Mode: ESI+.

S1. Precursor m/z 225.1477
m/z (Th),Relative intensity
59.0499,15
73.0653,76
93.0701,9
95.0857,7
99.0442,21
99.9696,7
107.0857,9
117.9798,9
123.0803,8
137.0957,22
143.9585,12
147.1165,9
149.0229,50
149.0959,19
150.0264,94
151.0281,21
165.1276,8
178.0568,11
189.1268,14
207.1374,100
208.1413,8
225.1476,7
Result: Likely formula C13H20O3 ([M+H]+, ion C13H21O3+). Confidence 0.93. tR 475 s.
Peaks: m/z 225.1476 C13H21O3+ precursor | m/z 207.1374 C13H19O2+ (loss of H2O) | m/z 189.1268 C13H17O+ (loss of 2 H2O) | m/z 165.1276 C11H17O+ (loss of C2H4O2) | m/z 149.0959 C10H13O+ (loss of C3H8O2) | m/z 147.1165 C11H15+ (loss of C2H6O3) | m/z 137.0957 C9H13O+ (loss of C4H8O2) | m/z 123.0803 C8H11O+ (loss of C5H10O2) | m/z 107.0857 C8H11+ (loss of C5H10O3) | m/z 99.0442 C5H7O2+ (loss of C8H14O) | m/z 95.0857 C7H11+ (loss of C6H10O3) | m/z 93.0701 C7H9+ (loss of C6H12O3) | m/z 73.0653 C4H9O+ (loss of C9H12O2) | m/z 59.0499 C3H7O+ (loss of C10H14O2)

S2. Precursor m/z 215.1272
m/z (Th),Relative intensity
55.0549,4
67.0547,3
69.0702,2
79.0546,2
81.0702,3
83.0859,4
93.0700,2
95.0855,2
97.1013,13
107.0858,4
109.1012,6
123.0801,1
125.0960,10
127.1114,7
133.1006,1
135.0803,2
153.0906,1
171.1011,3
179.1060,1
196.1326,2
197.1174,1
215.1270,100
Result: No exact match. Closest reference: Azelaic acid, O=C(O)CCCCCCCC(=O)O ([M+H]+ 189.1121), shifted by +26.0157 (+C2H2). That gives C11H18O4 ([M+H]+). The link is tentative. tR 476 s.
Peaks: m/z 215.1270 C11H19O4+ precursor | m/z 197.1174 C11H17O3+ (loss of H2O) | m/z 179.1060 C11H15O2+ (loss of 2 H2O) | m/z 171.1011 C9H15O3+ (loss of C2H4O) | m/z 153.0906 C9H13O2+ (loss of C2H6O2) | m/z 135.0803 C9H11O+ (loss of C2H8O3) | m/z 133.1006 C10H13+ (loss of CH6O4) | m/z 127.1114 C8H15O+ (loss of C3H4O3) | m/z 125.0960 C8H13O+ (loss of C3H6O3) | m/z 109.1012 C8H13+ (loss of C3H6O4) | m/z 107.0858 C8H11+ (loss of C3H8O4) | m/z 97.1013 C7H13+ (loss of C4H6O4) | m/z 95.0855 C7H11+ (loss of C4H8O4) | m/z 93.0700 C7H9+ (loss of C4H10O4) | m/z 83.0859 C6H11+ (loss of C5H8O4) | m/z 81.0702 C6H9+ (loss of C5H10O4) | m/z 79.0546 C6H7+ (loss of C5H12O4) | m/z 69.0702 C5H9+ (loss of C6H10O4) | m/z 67.0547 C5H7+ (loss of C6H12O4) | m/z 55.0549 C4H7+ (loss of C7H12O4)

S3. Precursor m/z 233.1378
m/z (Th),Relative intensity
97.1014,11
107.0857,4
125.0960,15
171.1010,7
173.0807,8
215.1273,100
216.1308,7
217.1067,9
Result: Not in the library, but it fragments like Azelaic acid (O=C(O)CCCCCCCC(=O)O) offset by +44.0262 = +C2H4O. Formula C11H20O5, [M+H]+. The link is tentative. tR 477 s.
Peaks: m/z 215.1273 C11H19O4+ (loss of H2O) | m/z 171.1010 C9H15O3+ (loss of C2H6O2) | m/z 125.0960 C8H13O+ (loss of C3H8O4) | m/z 107.0857 C8H11+ (loss of C3H10O5) | m/z 97.1014 C7H13+ (loss of C4H8O5)

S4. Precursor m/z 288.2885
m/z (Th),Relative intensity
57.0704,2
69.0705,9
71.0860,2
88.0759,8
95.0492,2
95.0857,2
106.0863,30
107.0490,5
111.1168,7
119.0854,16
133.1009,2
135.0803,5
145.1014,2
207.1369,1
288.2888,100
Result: Composition C17H38NO2+; not identified further. Confidence 0.95. tR 478 s.
Peaks: m/z 288.2888 C17H38NO2+ precursor | m/z 111.1168 C8H15+ (loss of C9H23NO2) | m/z 106.0863 C4H12NO2+ (loss of C13H26) | m/z 95.0857 C7H11+ (loss of C10H27NO2) | m/z 88.0759 C4H10NO+ | m/z 71.0860 C5H11+ | m/z 69.0705 C5H9+ | m/z 57.0704 C4H9+

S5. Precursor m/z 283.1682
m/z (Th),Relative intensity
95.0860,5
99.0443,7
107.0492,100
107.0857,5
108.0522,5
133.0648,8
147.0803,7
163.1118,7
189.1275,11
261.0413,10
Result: Composition C19H23O2+; not identified further. Confidence 1.00. tR 483 s.
Peaks: m/z 189.1275 C13H17O+ (loss of C6H6O) | m/z 163.1118 C11H15O+ (loss of C8H8O) | m/z 147.0803 C10H11O+ (loss of C9H12O) | m/z 133.0648 C9H9O+ (loss of C10H14O) | m/z 107.0857 C8H11+ (loss of C11H12O2) | m/z 107.0492 C7H7O+ (loss of C12H16O) | m/z 99.0443 C5H7O2+ (loss of C14H16) | m/z 95.0860 C7H11+ (loss of C12H12O2)
Structure candidates for C19H24O3 [M+H-H2O]+, most likely first: Centrolobol, Oc1ccc(CCCCC(O)CCc2ccc(O)cc2)cc1 0.10 | other 0.90

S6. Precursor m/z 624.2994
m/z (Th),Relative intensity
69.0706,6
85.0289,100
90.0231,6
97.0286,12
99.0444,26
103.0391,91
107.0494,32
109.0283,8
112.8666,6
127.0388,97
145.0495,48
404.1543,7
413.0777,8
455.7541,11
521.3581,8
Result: Likely formula C31H42O12 ([M+NH4]+, ion C31H46NO12+). Class: Saccharolipids. Confidence 0.92. tR 488 s.
Peaks: m/z 404.1543 C17H26NO10+ | m/z 145.0495 C6H9O4+ | m/z 127.0388 C6H7O3+ | m/z 109.0283 C6H5O2+ | m/z 107.0494 C7H7O+ | m/z 103.0391 C4H7O3+ | m/z 99.0444 C5H7O2+ | m/z 97.0286 C5H5O2+ | m/z 85.0289 C4H5O2+ | m/z 69.0706 C5H9+
Structure candidates for C31H42O12 [M+NH4]+, most likely first: CC(O)(CC(=O)O)CC(=O)OCC1OC(OC(CCCCc2ccc(O)cc2)CCc2ccc(O)cc2)C(O)C(O)C1O (in silico) 0.15 | other 0.85

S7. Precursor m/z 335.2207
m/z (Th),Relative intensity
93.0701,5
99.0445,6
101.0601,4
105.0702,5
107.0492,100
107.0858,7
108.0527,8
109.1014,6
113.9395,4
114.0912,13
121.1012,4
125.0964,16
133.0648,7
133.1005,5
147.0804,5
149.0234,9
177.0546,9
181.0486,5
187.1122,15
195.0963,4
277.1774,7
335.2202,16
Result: Likely formula C20H30O4 ([M+H]+, ion C20H31O4+). Confidence 0.94. tR 490 s.
Peaks: m/z 335.2202 C20H31O4+ precursor | m/z 187.1122 C13H15O+ (loss of C7H16O3) | m/z 181.0486 C9H9O4+ (loss of C11H22) | m/z 177.0546 C10H9O3+ (loss of C10H22O) | m/z 149.0234 C8H5O3+ (loss of C12H26O) | m/z 147.0804 C10H11O+ (loss of C10H20O3) | m/z 133.1005 C10H13+ | m/z 133.0648 C9H9O+ | m/z 125.0964 C8H13O+ | m/z 121.1012 C9H13+ | m/z 109.1014 C8H13+ | m/z 107.0858 C8H11+ | m/z 107.0492 C7H7O+ | m/z 105.0702 C8H9+ | m/z 101.0601 C5H9O2+ | m/z 99.0445 C5H7O2+ | m/z 93.0701 C7H9+

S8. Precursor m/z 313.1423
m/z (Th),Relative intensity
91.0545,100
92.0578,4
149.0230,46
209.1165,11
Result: Composition C19H21O4+; not identified further. Class: Benzene and substituted derivatives. Confidence 1.00. tR 495 s.
Peaks: m/z 209.1165 C12H17O3+ (loss of C7H4O) | m/z 149.0230 C8H5O3+ (loss of C11H16O) | m/z 91.0545 C7H7+

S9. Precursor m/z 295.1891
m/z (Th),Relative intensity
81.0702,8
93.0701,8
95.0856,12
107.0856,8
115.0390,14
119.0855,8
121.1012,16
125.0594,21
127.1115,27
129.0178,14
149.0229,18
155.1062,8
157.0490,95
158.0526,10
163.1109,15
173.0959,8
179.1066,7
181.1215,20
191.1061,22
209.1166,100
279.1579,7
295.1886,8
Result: Ion formula probably C17H27O4+. Confidence 0.59. tR 496 s.
Peaks: m/z 295.1886 C17H27O4+ precursor | m/z 279.1579 C16H23O4+ (loss of CH4) | m/z 209.1166 C12H17O3+ (loss of C5H10O) | m/z 191.1061 C12H15O2+ (loss of C5H12O2) | m/z 181.1215 C11H17O2+ (loss of C6H10O2) | m/z 179.1066 C11H15O2+ (loss of C6H12O2) | m/z 163.1109 C11H15O+ (loss of C6H12O3) | m/z 157.0490 C7H9O4+ (loss of C10H18) | m/z 155.1062 C9H15O2+ (loss of C8H12O2) | m/z 149.0229 C8H5O3+ (loss of C9H22O) | m/z 129.0178 C5H5O4+ (loss of C12H22) | m/z 127.1115 C8H15O+ (loss of C9H12O3) | m/z 125.0594 C7H9O2+ (loss of C10H18O2) | m/z 121.1012 C9H13+ (loss of C8H14O4) | m/z 119.0855 C9H11+ (loss of C8H16O4) | m/z 115.0390 C5H7O3+ (loss of C12H20O) | m/z 107.0856 C8H11+ (loss of C9H16O4) | m/z 95.0856 C7H11+ | m/z 93.0701 C7H9+ | m/z 81.0702 C6H9+

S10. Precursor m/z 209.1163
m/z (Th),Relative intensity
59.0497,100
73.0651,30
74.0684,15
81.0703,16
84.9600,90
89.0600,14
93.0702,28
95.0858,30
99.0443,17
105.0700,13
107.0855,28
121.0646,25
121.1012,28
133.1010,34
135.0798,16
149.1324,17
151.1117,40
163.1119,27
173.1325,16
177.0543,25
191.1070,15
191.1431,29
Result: Likely formula C12H16O3 ([M+H]+, ion C12H17O3+). Confidence 0.94. tR 499 s.
Peaks: m/z 191.1070 C12H15O2+ (loss of H2O) | m/z 163.1119 C11H15O+ (loss of CH2O2) | m/z 151.1117 C10H15O+ (loss of C2H2O2) | m/z 135.0798 C9H11O+ (loss of C3H6O2) | m/z 133.1010 C10H13+ (loss of C2H4O3) | m/z 121.1012 C9H13+ (loss of C3H4O3) | m/z 121.0646 C8H9O+ (loss of C4H8O2) | m/z 107.0855 C8H11+ (loss of C4H6O3) | m/z 105.0700 C8H9+ (loss of C4H8O3) | m/z 99.0443 C5H7O2+ (loss of C7H10O) | m/z 95.0858 C7H11+ (loss of C5H6O3) | m/z 93.0702 C7H9+ (loss of C5H8O3) | m/z 81.0703 C6H9+ (loss of C6H8O3) | m/z 73.0651 C4H9O+ (loss of C8H8O2) | m/z 59.0497 C3H7O+ (loss of C9H10O2)

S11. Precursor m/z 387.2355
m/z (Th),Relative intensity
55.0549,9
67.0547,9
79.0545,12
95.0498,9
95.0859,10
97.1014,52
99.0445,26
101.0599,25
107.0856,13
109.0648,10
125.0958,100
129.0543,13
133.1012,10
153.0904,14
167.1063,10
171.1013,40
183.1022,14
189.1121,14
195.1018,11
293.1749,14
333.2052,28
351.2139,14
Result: Composition C20H35O7+; not identified further. Confidence 0.99. tR 500 s.
Peaks: m/z 333.2052 C20H29O4+ (loss of 3 H2O) | m/z 293.1749 C17H25O4+ (loss of C3H10O3) | m/z 195.1018 C11H15O3+ (loss of C9H20O4) | m/z 189.1121 C9H17O4+ (loss of C11H18O3) | m/z 183.1022 C10H15O3+ | m/z 171.1013 C9H15O3+ | m/z 167.1063 C10H15O2+ | m/z 153.0904 C9H13O2+ | m/z 133.1012 C10H13+ | m/z 129.0543 C6H9O3+ | m/z 125.0958 C8H13O+ | m/z 109.0648 C7H9O+ | m/z 107.0856 C8H11+ | m/z 101.0599 C5H9O2+ | m/z 99.0445 C5H7O2+ | m/z 97.1014 C7H13+ | m/z 95.0859 C7H11+ | m/z 95.0498 C6H7O+ | m/z 79.0545 C6H7+ | m/z 67.0547 C5H7+ | m/z 55.0549 C4H7+

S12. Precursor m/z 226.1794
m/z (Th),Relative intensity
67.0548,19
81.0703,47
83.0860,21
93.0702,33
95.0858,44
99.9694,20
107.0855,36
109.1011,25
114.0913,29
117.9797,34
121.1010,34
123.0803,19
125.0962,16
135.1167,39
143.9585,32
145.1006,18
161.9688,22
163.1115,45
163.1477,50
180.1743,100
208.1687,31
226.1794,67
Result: Composition C13H24NO2+; not identified further. Confidence 0.99. tR 503 s.
Peaks: m/z 226.1794 C13H24NO2+ precursor | m/z 208.1687 C13H22NO+ (loss of H2O) | m/z 180.1743 C12H22N+ (loss of CH2O2) | m/z 163.1477 C12H19+ (loss of CH5NO2) | m/z 163.1115 C11H15O+ (loss of C2H9NO) | m/z 145.1006 C11H13+ (loss of C2H11NO2) | m/z 135.1167 C10H15+ (loss of C3H9NO2) | m/z 125.0962 C8H13O+ (loss of C5H11NO) | m/z 123.0803 C8H11O+ (loss of C5H13NO) | m/z 121.1010 C9H13+ (loss of C4H11NO2) | m/z 114.0913 C6H12NO+ (loss of C7H12O) | m/z 109.1011 C8H13+ (loss of C5H11NO2) | m/z 107.0855 C8H11+ (loss of C5H13NO2) | m/z 95.0858 C7H11+ (loss of C6H13NO2) | m/z 93.0702 C7H9+ (loss of C6H15NO2) | m/z 83.0860 C6H11+ (loss of C7H13NO2) | m/z 81.0703 C6H9+ (loss of C7H15NO2) | m/z 67.0548 C5H7+ (loss of C8H17NO2)

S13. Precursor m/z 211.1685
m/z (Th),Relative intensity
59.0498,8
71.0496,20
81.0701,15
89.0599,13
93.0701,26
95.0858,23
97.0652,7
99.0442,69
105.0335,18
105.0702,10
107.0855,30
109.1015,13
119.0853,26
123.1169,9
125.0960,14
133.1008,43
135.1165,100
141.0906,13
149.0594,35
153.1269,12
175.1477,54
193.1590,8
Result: Composition C13H23O2+; not identified further. Confidence 1.00. tR 504 s.
Peaks: m/z 193.1590 C13H21O+ (loss of H2O) | m/z 175.1477 C13H19+ (loss of 2 H2O) | m/z 153.1269 C10H17O+ (loss of C3H6O) | m/z 141.0906 C8H13O2+ (loss of C5H10) | m/z 135.1165 C10H15+ (loss of C3H8O2) | m/z 133.1008 C10H13+ (loss of C3H10O2) | m/z 125.0960 C8H13O+ (loss of C5H10O) | m/z 123.1169 C9H15+ (loss of C4H8O2) | m/z 109.1015 C8H13+ (loss of C5H10O2) | m/z 107.0855 C8H11+ (loss of C5H12O2) | m/z 105.0702 C8H9+ (loss of C5H14O2) | m/z 99.0442 C5H7O2+ (loss of C8H16) | m/z 97.0652 C6H9O+ (loss of C7H14O) | m/z 95.0858 C7H11+ (loss of C6H12O2) | m/z 93.0701 C7H9+ (loss of C6H14O2) | m/z 81.0701 C6H9+ (loss of C7H14O2) | m/z 71.0496 C4H7O+ (loss of C9H16O) | m/z 59.0498 C3H7O+ (loss of C10H16O)

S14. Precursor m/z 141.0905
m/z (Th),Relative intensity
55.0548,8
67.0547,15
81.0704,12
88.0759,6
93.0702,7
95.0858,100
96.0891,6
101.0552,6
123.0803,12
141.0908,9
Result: Composition C8H13O2+; not identified further. Confidence 1.00. tR 509 s.
Peaks: m/z 141.0908 C8H13O2+ precursor | m/z 123.0803 C8H11O+ (loss of H2O) | m/z 95.0858 C7H11+ (loss of CH2O2) | m/z 93.0702 C7H9+ (loss of CH4O2) | m/z 81.0704 C6H9+ (loss of C2H4O2) | m/z 67.0547 C5H7+ (loss of C3H6O2) | m/z 55.0548 C4H7+ (loss of C4H6O2)

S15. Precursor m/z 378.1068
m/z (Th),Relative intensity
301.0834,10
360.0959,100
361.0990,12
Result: Likely formula C20H15N3O5 ([M+H]+, ion C20H16N3O5+). Confidence 0.93. tR 517 s.
Peaks: m/z 360.0959 C20H14N3O4+ (loss of H2O) | m/z 301.0834 C18H11N3O2+•

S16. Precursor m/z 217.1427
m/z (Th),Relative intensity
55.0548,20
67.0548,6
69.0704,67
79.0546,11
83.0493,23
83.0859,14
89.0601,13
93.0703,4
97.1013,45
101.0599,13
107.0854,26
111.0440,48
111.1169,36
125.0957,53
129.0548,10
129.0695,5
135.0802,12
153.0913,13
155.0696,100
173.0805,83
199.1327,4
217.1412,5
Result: Likely formula C11H20O4 ([M+H]+, ion C11H21O4+). Confidence 0.95. tR 523 s.
Peaks: m/z 217.1412 C11H21O4+ precursor | m/z 199.1327 C11H19O3+ (loss of H2O) | m/z 173.0805 C8H13O4+ (loss of C3H8) | m/z 155.0696 C8H11O3+ (loss of C3H10O) | m/z 153.0913 C9H13O2+ (loss of C2H8O2) | m/z 135.0802 C9H11O+ (loss of C2H10O3) | m/z 129.0695 C10H9+ (loss of CH12O4) | m/z 129.0548 C6H9O3+ (loss of C5H12O) | m/z 125.0957 C8H13O+ (loss of C3H8O3) | m/z 111.1169 C8H15+ (loss of C3H6O4) | m/z 111.0440 C6H7O2+ (loss of C5H14O2) | m/z 107.0854 C8H11+ (loss of C3H10O4) | m/z 101.0599 C5H9O2+ (loss of C6H12O2) | m/z 97.1013 C7H13+ (loss of C4H8O4) | m/z 93.0703 C7H9+ (loss of C4H12O4) | m/z 89.0601 C4H9O2+ (loss of C7H12O2) | m/z 83.0859 C6H11+ (loss of C5H10O4) | m/z 83.0493 C5H7O+ (loss of C6H14O3) | m/z 79.0546 C6H7+ (loss of C5H14O4) | m/z 69.0704 C5H9+ (loss of C6H12O4) | m/z 67.0548 C5H7+ (loss of C6H14O4) | m/z 55.0548 C4H7+ (loss of C7H14O4)

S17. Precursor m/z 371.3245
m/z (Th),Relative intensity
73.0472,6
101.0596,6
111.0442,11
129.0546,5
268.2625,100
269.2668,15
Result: Composition C21H43N2O3+; not identified further. Confidence 1.00. tR 523 s.
Peaks: m/z 268.2625 C17H34NO+ (loss of C4H9NO2) | m/z 129.0546 C6H9O3+ | m/z 111.0442 C6H7O2+ | m/z 101.0596 C5H9O2+

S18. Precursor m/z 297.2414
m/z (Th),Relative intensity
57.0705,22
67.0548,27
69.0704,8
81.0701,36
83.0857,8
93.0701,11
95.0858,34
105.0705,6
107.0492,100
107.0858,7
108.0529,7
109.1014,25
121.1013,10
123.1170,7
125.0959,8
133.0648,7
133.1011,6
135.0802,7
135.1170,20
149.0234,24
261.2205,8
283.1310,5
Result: Likely formula C18H32O3 ([M+H]+, ion C18H33O3+). Confidence 0.76. tR 530 s.
Peaks: m/z 261.2205 C18H29O+ (loss of 2 H2O) | m/z 135.1170 C10H15+ (loss of C8H18O3) | m/z 135.0802 C9H11O+ (loss of C9H22O2) | m/z 133.1011 C10H13+ (loss of C8H20O3) | m/z 133.0648 C9H9O+ (loss of C9H24O2) | m/z 125.0959 C8H13O+ (loss of C10H20O2) | m/z 123.1170 C9H15+ (loss of C9H18O3) | m/z 121.1013 C9H13+ (loss of C9H20O3) | m/z 109.1014 C8H13+ (loss of C10H20O3) | m/z 107.0858 C8H11+ (loss of C10H22O3) | m/z 107.0492 C7H7O+ (loss of C11H26O2) | m/z 105.0705 C8H9+ (loss of C10H24O3) | m/z 95.0858 C7H11+ | m/z 93.0701 C7H9+ | m/z 83.0857 C6H11+ | m/z 81.0701 C6H9+ | m/z 69.0704 C5H9+ | m/z 67.0548 C5H7+ | m/z 57.0705 C4H9+

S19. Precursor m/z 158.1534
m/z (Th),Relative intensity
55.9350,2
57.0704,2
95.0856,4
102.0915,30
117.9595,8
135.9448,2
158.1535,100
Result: Likely formula C9H19NO ([M+H]+, ion C9H20NO+). Confidence 0.94. tR 530 s.
Peaks: m/z 158.1535 C9H20NO+ precursor | m/z 102.0915 C5H12NO+ (loss of C4H8) | m/z 95.0856 C7H11+ (loss of C2H9NO) | m/z 57.0704 C4H9+ (loss of C5H11NO)

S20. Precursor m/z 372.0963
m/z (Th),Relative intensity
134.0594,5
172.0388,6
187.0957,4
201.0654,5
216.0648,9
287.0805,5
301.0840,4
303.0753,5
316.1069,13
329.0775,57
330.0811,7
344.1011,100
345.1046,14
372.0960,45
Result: Likely formula C21H13N3O4 ([M+H]+, ion C21H14N3O4+). Confidence 0.96. tR 531 s.
Peaks: m/z 372.0960 C21H14N3O4+ precursor | m/z 344.1011 C20H14N3O3+ (loss of CO) | m/z 329.0775 C19H11N3O3+• | m/z 316.1069 C19H14N3O2+ (loss of C2O2) | m/z 303.0753 C18H11N2O3+ (loss of C3H3NO) | m/z 287.0805 C18H11N2O2+ (loss of C3H3NO2) | m/z 201.0654 C11H9N2O2+ (loss of C10H5NO2) | m/z 172.0388 C10H6NO2+
Structure candidates for C21H13N3O4 [M+H]+, most likely first: CN1C(=O)C2(c3ccccc31)c1c(c3ccccc3oc1=O)OC(=N)C2C#N 0.09 | Cc1cccc2c1NC(=O)C21C(C#N)=C(N)Oc2c1c(=O)oc1ccccc21 0.07 | other 0.84

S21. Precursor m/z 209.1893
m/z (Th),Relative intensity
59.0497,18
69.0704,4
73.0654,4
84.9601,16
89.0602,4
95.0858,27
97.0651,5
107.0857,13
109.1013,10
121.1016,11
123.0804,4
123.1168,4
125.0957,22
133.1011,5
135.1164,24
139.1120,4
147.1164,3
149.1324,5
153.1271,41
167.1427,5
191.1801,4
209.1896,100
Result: Composition C14H25O+; not identified further. Confidence 1.00. tR 541 s.
Peaks: m/z 209.1896 C14H25O+ precursor | m/z 191.1801 C14H23+ (loss of H2O) | m/z 167.1427 C11H19O+ (loss of C3H6) | m/z 153.1271 C10H17O+ (loss of C4H8) | m/z 149.1324 C11H17+ (loss of C3H8O) | m/z 147.1164 C11H15+ (loss of C3H10O) | m/z 139.1120 C9H15O+ (loss of C5H10) | m/z 135.1164 C10H15+ (loss of C4H10O) | m/z 125.0957 C8H13O+ (loss of C6H12) | m/z 123.1168 C9H15+ (loss of C5H10O) | m/z 123.0804 C8H11O+ (loss of C6H14) | m/z 121.1016 C9H13+ (loss of C5H12O) | m/z 109.1013 C8H13+ (loss of C6H12O) | m/z 107.0857 C8H11+ (loss of C6H14O) | m/z 97.0651 C6H9O+ (loss of C8H16) | m/z 95.0858 C7H11+ (loss of C7H14O) | m/z 73.0654 C4H9O+ (loss of C10H16) | m/z 69.0704 C5H9+ (loss of C9H16O) | m/z 59.0497 C3H7O+ (loss of C11H18)

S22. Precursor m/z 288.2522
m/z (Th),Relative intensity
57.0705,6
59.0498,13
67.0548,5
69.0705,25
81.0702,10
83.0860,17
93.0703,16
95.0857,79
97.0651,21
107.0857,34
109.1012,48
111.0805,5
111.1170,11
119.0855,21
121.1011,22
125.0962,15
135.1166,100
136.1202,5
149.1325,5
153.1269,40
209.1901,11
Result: Likely formula C16H30O3 ([M+NH4]+, ion C16H34NO3+). Confidence 0.87. tR 545 s.
Peaks: m/z 209.1901 C14H25O+ (loss of C2H9NO2) | m/z 153.1269 C10H17O+ (loss of C6H17NO2) | m/z 149.1325 C11H17+ (loss of C5H17NO3) | m/z 135.1166 C10H15+ (loss of C6H19NO3) | m/z 125.0962 C8H13O+ (loss of C8H21NO2) | m/z 121.1011 C9H13+ (loss of C7H21NO3) | m/z 119.0855 C9H11+ (loss of C7H23NO3) | m/z 111.1170 C8H15+ (loss of C8H19NO3) | m/z 111.0805 C7H11O+ (loss of C9H23NO2) | m/z 109.1012 C8H13+ (loss of C8H21NO3) | m/z 107.0857 C8H11+ (loss of C8H23NO3) | m/z 97.0651 C6H9O+ (loss of C10H25NO2) | m/z 95.0857 C7H11+ (loss of C9H23NO3) | m/z 93.0703 C7H9+ (loss of C9H25NO3) | m/z 83.0860 C6H11+ | m/z 81.0702 C6H9+ | m/z 69.0705 C5H9+ | m/z 67.0548 C5H7+ | m/z 59.0498 C3H7O+ | m/z 57.0705 C4H9+
Structure candidates for C16H30O3 [M+NH4]+, most likely first: 7-(2-hydroxyethoxy)-2,4,7,9-tetramethyldec-5-yn-4-ol, CC(C)CC(C)(O)C#CC(C)(CC(C)C)OCCO 0.18 | other 0.82

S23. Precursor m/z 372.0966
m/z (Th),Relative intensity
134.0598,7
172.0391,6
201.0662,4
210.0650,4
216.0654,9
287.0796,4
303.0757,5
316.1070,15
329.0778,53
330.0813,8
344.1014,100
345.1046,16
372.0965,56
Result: Likely formula C21H13N3O4 ([M+H]+, ion C21H14N3O4+). Confidence 0.96. tR 552 s.
Peaks: m/z 372.0965 C21H14N3O4+ precursor | m/z 344.1014 C20H14N3O3+ (loss of CO) | m/z 329.0778 C19H11N3O3+• | m/z 316.1070 C19H14N3O2+ (loss of C2O2) | m/z 303.0757 C18H11N2O3+ (loss of C3H3NO) | m/z 210.0650 C12H8N3O+ (loss of C9H6O3) | m/z 201.0662 C11H9N2O2+ (loss of C10H5NO2) | m/z 172.0391 C10H6NO2+
Structure candidates for C21H13N3O4 [M+H]+, most likely first: CN1C(=O)C2(c3ccccc31)c1c(c3ccccc3oc1=O)OC(=N)C2C#N 0.09 | Cc1cccc2c1NC(=O)C21C(C#N)=C(N)Oc2c1c(=O)oc1ccccc21 0.07 | other 0.84

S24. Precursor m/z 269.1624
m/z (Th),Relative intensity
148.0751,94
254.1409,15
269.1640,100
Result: [M+H]+ of C17H20N2O: Michler`s ketone, CN(C)c1ccc(C(=O)c2ccc(N(C)C)cc2)cc1. Class: Benzene and substituted derivatives. Confidence 0.95. tR 556 s.
Peaks: m/z 269.1640 C17H21N2O+ precursor | m/z 254.1409 C16H18N2O+• | m/z 148.0751 C9H10NO+ (*C(=O)c1ccc(N(C)C)cc1)
Structure candidates for C17H20N2O [M+H]+, most likely first: Michler`s ketone, CN(C)c1ccc(C(=O)c2ccc(N(C)C)cc2)cc1 0.95 | other 0.05

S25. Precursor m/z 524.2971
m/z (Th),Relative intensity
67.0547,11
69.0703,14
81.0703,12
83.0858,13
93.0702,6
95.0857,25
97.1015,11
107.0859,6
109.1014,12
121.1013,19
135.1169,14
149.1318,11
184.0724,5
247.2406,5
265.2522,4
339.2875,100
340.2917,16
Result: Composition C24H47NO9P+; not identified further. Class: Glycerophospholipids. Confidence 1.00. tR 559 s.
Peaks: m/z 339.2875 C21H39O3+ (loss of C3H8NO6P) | m/z 265.2522 C18H33O+ | m/z 247.2406 C18H31+ | m/z 184.0724 C5H15NO4P+ | m/z 149.1318 C11H17+ | m/z 135.1169 C10H15+ | m/z 121.1013 C9H13+ | m/z 109.1014 C8H13+ | m/z 107.0859 C8H11+ | m/z 97.1015 C7H13+ | m/z 95.0857 C7H11+ | m/z 93.0702 C7H9+ | m/z 83.0858 C6H11+ | m/z 81.0703 C6H9+ | m/z 69.0703 C5H9+ | m/z 67.0547 C5H7+

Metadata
The study covers: Bacteria, Fungi
Mass spectrometer: Q Exactive Plus
Preparation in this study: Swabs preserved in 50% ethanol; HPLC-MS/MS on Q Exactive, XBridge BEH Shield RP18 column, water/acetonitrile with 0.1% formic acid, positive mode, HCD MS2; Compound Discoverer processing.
Material: building material coupon swab
Setting: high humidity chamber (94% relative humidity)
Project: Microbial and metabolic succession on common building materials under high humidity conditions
